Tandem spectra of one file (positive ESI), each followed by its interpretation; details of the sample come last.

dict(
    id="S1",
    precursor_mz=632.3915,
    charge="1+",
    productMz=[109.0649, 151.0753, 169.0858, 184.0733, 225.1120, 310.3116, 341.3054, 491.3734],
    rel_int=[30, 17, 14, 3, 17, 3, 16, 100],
    assignment=["C7H9O+", "C9H11O2+", "C9H13O3+", "", "C12H17O4+", "", "C21H41O3+", "C30H51O5+"]
)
Composition C32H59NO9P+; not identified further. Class: Glycerophospholipids. Estimated probability 0.92. RT 25.3 min.

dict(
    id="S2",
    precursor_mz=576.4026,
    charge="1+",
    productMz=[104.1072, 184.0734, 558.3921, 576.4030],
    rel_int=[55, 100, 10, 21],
    assignment=["C5H14NO+", "C5H15NO4P+", "C30H57NO6P+ (H2O lost)", "C30H59NO7P+ precursor"]
)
[M+H]+ of LPC 22:2, C30H58NO7P (rule-based lipid annotation). RT 25.5 min.

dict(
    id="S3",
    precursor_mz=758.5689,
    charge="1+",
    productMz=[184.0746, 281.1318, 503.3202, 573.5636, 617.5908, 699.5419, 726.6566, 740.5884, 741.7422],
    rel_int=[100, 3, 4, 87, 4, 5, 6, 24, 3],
    assignment=["", "", "", "C39H73O2+", "C41H77O3+", "", "", "", ""]
)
phosphatidylcholine; PC 34:2; C42H80NO8P; [M+H]+. RT 25.7 min.

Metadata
Organism or sample type: Mus musculus; MERS coronavirus
MS platform: LTQ Orbitrap Velos
Run details: strain: C57BL/6J-hDPP4; material: lung; time: day 2; method: lipidomics LC-MS/MS positive mode, LTQ Orbitrap Velos, HSS T3; dose: 5x10^4 pfu; treatment: icMERS-CoV MA1 infection, 5x10^4 pfu
Data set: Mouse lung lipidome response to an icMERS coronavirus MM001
